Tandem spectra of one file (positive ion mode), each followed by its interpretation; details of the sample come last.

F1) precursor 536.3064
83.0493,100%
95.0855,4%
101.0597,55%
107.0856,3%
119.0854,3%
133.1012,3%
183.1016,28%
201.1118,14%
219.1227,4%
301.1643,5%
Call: C25H46NO11+; most likely C25H42O11 as [M+NH4]+. No structure assigned. Estimated probability 0.91. Eluted at 586 s.
Fragment ions: 83.0493 = C5H7O+; 101.0597 = C5H9O2+; 183.1016 = C10H15O3+; 201.1118 = C10H17O4+; 219.1227 = C10H19O5+; 301.1643 = C15H25O6+

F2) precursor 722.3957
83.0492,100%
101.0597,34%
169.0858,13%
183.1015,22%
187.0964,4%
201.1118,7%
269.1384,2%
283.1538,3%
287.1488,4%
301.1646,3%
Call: C34H60NO15+; most likely C34H56O15 as [M+NH4]+. No structure assigned. Estimated probability 0.94. Eluted at 614 s.
Fragment ions: 83.0492 = C5H7O+; 101.0597 = C5H9O2+; 169.0858 = C9H13O3+; 183.1015 = C10H15O3+; 187.0964 = C9H15O4+; 201.1118 = C10H17O4+

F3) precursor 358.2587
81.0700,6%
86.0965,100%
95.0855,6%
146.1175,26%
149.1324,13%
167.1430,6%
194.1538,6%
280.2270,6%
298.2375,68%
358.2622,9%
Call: Composition C19H36NO5+; not identified further. Likely class: Carboxylic acids and derivatives. Estimated probability 0.95. Eluted at 623 s.
Fragment ions: 81.0700 = C6H9+; 86.0965 = C5H12N+; 95.0855 = C7H11+; 146.1175 = C7H16NO2+; 149.1324 = C11H17+; 167.1430 = C11H19O+; 194.1538 = C12H20NO+; 280.2270 = C17H30NO2+ (C2H6O3 lost); 298.2375 = C17H32NO3+ (C2H4O2 lost); 358.2622 = C19H36NO5+ (precursor)

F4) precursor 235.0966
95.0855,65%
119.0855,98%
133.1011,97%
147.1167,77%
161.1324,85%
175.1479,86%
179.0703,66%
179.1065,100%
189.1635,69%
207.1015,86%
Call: Composition C13H15O4+; not identified further. Estimated probability 1.00. Eluted at 618 s.
Fragment ions: 95.0855 = C7H11+; 119.0855 = C9H11+; 147.1167 = C11H15+ (C2O4 lost); 179.0703 = C10H11O3+ (C3H4O lost); 179.1065 = C11H15O2+ (C2O2 lost); 207.1015 = C12H15O3+ (CO lost)

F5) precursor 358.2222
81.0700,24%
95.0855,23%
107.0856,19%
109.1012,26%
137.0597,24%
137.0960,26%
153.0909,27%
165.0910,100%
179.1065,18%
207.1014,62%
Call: C18H32NO6+; most likely C18H28O6 as [M+NH4]+. No structure assigned. Estimated probability 0.94. Eluted at 582 s.
Fragment ions: 81.0700 = C6H9+; 95.0855 = C7H11+; 107.0856 = C8H11+; 109.1012 = C8H13+; 137.0597 = C8H9O2+; 137.0960 = C9H13O+; 153.0909 = C9H13O2+; 165.0910 = C10H13O2+; 179.1065 = C11H15O2+

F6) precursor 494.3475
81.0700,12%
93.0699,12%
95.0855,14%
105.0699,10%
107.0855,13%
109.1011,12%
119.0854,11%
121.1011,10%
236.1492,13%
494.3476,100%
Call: Level 3: LDGTS 18:4 | C28H47NO6 | [M+H]+. Double-bond position and branching are not determined. Eluted at 581 s.
Fragment ions: 81.0700 = C6H9+; 93.0699 = C7H9+; 95.0855 = C7H11+; 105.0699 = C8H9+; 107.0855 = C8H11+; 109.1011 = C8H13+; 119.0854 = C9H11+; 236.1492 = C10H22NO5+; 494.3476 = C28H48NO6+ (precursor)

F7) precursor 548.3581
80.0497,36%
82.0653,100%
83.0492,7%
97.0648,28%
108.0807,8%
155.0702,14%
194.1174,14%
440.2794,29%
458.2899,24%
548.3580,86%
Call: Tentative composition C31H50NO7+. Estimated probability 0.75. Eluted at 604 s.
Fragment ions: 80.0497 = C5H6N+; 82.0653 = C5H8N+; 83.0492 = C5H7O+; 97.0648 = C6H9O+; 108.0807 = C7H10N+; 155.0702 = C8H11O3+; 194.1174 = C11H16NO2+; 458.2899 = C27H40NO5+ (C4H10O2 lost); 548.3580 = C31H50NO7+ (precursor)

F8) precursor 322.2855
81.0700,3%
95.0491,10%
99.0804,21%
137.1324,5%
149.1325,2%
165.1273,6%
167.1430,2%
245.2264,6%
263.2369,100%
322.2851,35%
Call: Composition C19H36N3O+; not identified further. Estimated probability 0.95. Eluted at 589 s.
Fragment ions: 95.0491 = C6H7O+; 99.0804 = C6H11O+; 137.1324 = C10H17+; 165.1273 = C11H17O+; 245.2264 = C18H29+ (CH7N3O lost); 263.2369 = C18H31O+ (CH5N3 lost); 322.2851 = C19H36N3O+ (precursor)

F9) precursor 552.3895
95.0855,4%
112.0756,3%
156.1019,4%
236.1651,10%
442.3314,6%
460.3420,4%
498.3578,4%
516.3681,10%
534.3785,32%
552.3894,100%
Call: Composition C31H54NO7+; not identified further. Estimated probability 0.99. Eluted at 588 s.
Fragment ions: 95.0855 = C7H11+; 112.0756 = C6H10NO+; 156.1019 = C8H14NO2+; 236.1651 = C14H22NO2+; 442.3314 = C28H44NO3+; 460.3420 = C28H46NO4+ (C3H8O3 lost); 498.3578 = C31H48NO4+ (3 H2O lost); 516.3681 = C31H50NO5+ (2 H2O lost); 534.3785 = C31H52NO6+ (H2O lost); 552.3894 = C31H54NO7+ (precursor)

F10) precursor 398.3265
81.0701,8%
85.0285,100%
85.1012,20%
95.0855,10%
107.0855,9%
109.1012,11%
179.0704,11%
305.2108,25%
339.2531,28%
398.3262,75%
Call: Level 3: CAR 16:1 | C23H43NO4 | [M+H]+. Eluted at 607 s.
Fragment ions: 81.0701 = C6H9+; 85.0285 = C4H5O2+; 85.1012 = C6H13+; 95.0855 = C7H11+; 107.0855 = C8H11+; 109.1012 = C8H13+; 179.0704 = C10H11O3+; 339.2531 = C20H35O4+ (C3H9N lost); 398.3262 = C23H44NO4+ (precursor)

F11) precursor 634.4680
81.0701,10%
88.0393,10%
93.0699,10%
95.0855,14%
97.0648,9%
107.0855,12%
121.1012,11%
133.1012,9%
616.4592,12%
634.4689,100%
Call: Composition C37H64NO7+; not identified further. Estimated probability 0.98. Eluted at 595 s.
Fragment ions: 81.0701 = C6H9+; 88.0393 = C3H6NO2+; 93.0699 = C7H9+; 95.0855 = C7H11+; 97.0648 = C6H9O+; 107.0855 = C8H11+; 634.4689 = C37H64NO7+ (precursor)

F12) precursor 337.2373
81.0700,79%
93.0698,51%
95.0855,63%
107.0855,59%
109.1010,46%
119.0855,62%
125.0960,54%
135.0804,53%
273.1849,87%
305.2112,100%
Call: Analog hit: FA 18:3;O2 | [M+H-H2O]+ | delta +44.0262 | +C2H4O. That gives C20H33O4+. Treat the relationship as a lead only. Eluted at 633 s.
Fragment ions: 81.0700 = C6H9+; 93.0698 = C7H9+; 95.0855 = C7H11+; 107.0855 = C8H11+; 109.1010 = C8H13+; 119.0855 = C9H11+; 125.0960 = C8H13O+

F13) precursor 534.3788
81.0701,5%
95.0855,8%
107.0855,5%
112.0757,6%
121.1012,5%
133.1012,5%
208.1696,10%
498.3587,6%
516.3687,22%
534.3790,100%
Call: Composition C31H52NO6+; not identified further. Estimated probability 0.97. Eluted at 631 s.
Fragment ions: 81.0701 = C6H9+; 95.0855 = C7H11+; 107.0855 = C8H11+; 112.0757 = C6H10NO+; 208.1696 = C13H22NO+; 498.3587 = C31H48NO4+ (2 H2O lost); 516.3687 = C31H50NO5+ (H2O lost); 534.3790 = C31H52NO6+ (precursor)

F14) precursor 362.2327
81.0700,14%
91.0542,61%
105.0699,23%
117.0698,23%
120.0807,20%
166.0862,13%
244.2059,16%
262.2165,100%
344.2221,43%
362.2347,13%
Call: C21H32NO4+; most likely C21H31NO4 as [M+H]+. No structure assigned. Likely class: Fatty Acyls. Estimated probability 0.97. Eluted at 602 s.
Fragment ions: 81.0700 = C6H9+; 91.0542 = C7H7+; 105.0699 = C8H9+; 117.0698 = C9H9+; 120.0807 = C8H10N+; 166.0862 = C9H12NO2+; 244.2059 = C17H26N+; 262.2165 = C17H28NO+; 344.2221 = C21H30NO3+ (H2O lost); 362.2347 = C21H32NO4+ (precursor)

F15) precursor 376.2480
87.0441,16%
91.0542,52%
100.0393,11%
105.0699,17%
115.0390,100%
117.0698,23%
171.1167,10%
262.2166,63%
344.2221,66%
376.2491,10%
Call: Composition C22H34NO4+; not identified further. Estimated probability 1.00. Eluted at 627 s.
Fragment ions: 87.0441 = C4H7O2+; 91.0542 = C7H7+; 100.0393 = C4H6NO2+; 105.0699 = C8H9+; 115.0390 = C5H7O3+; 117.0698 = C9H9+; 171.1167 = C13H15+; 262.2166 = C17H28NO+; 344.2221 = C21H30NO3+ (CH4O lost); 376.2491 = C22H34NO4+ (precursor)

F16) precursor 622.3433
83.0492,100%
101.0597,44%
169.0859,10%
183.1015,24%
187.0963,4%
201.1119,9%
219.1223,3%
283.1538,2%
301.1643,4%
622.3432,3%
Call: C29H52NO13+; most likely C29H48O13 as [M+NH4]+. No structure assigned. Likely class: Carboxylic acids and derivatives. Estimated probability 0.98. Eluted at 595 s.
Fragment ions: 83.0492 = C5H7O+; 101.0597 = C5H9O2+; 169.0859 = C9H13O3+; 183.1015 = C10H15O3+; 201.1119 = C10H17O4+; 301.1643 = C15H25O6+; 622.3432 = C29H52NO13+ (precursor)

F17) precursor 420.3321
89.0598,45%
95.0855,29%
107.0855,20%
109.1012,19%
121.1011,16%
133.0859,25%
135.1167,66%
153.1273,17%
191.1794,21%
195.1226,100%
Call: C22H46NO6+; most likely C22H42O6 as [M+NH4]+. No structure assigned. Estimated probability 0.91. Eluted at 584 s.
Fragment ions: 95.0855 = C7H11+; 107.0855 = C8H11+; 109.1012 = C8H13+; 135.1167 = C10H15+; 153.1273 = C10H17O+; 191.1794 = C14H23+; 195.1226 = C8H19O5+

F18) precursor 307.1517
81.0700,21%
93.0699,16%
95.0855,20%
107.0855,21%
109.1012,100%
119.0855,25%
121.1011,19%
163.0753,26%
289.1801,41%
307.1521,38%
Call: C15H24NaO5+; most likely C15H24O5 as [M+Na]+. No structure assigned. Estimated probability 0.94. Eluted at 601 s.
Fragment ions: 81.0700 = C6H9+; 93.0699 = C7H9+; 95.0855 = C7H11+; 107.0855 = C8H11+; 109.1012 = C8H13+; 119.0855 = C9H11+; 163.0753 = C10H11O2+; 307.1521 = C15H24NaO5+ (precursor)
Ranked candidates for C15H24O5 [M+Na]+: CC1CCC2C(C)C(O)OC3OCC4(C)CC1C32OO4: 0.10; CC1CCC2C(C)CCC3C(C)C(=O)OC(O1)C23OO: 0.07; other: 0.83

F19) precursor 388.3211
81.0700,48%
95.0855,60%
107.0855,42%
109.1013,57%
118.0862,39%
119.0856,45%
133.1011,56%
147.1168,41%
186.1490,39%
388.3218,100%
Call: Composition C25H42NO2+; not identified further. Estimated probability 1.00. Eluted at 593 s.
Fragment ions: 81.0700 = C6H9+; 95.0855 = C7H11+; 107.0855 = C8H11+; 109.1013 = C8H13+; 118.0862 = C5H12NO2+; 119.0856 = C9H11+; 147.1168 = C11H15+; 186.1490 = C10H20NO2+; 388.3218 = C25H42NO2+ (precursor)

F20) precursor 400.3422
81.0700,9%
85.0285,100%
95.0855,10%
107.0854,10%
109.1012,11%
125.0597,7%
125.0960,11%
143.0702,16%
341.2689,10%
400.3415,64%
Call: Composition C23H46NO4+; not identified further. Estimated probability 0.99. Eluted at 613 s.
Fragment ions: 81.0700 = C6H9+; 85.0285 = C4H5O2+; 95.0855 = C7H11+; 107.0854 = C8H11+; 109.1012 = C8H13+; 125.0597 = C7H9O2+; 125.0960 = C8H13O+; 143.0702 = C7H11O3+; 341.2689 = C20H37O4+ (C3H9N lost); 400.3415 = C23H46NO4+ (precursor)

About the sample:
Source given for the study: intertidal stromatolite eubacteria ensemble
MS platform: Q Exactive
Study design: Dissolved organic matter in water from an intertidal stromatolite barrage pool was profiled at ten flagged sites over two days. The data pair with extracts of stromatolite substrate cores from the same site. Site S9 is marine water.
Sample metadata: material: pool water (dissolved organic matter); setting: stromatolite barrage pool; extract: methanol (100%); method: C18 reverse phase, positive ESI, Q Exactive; site: S7
Data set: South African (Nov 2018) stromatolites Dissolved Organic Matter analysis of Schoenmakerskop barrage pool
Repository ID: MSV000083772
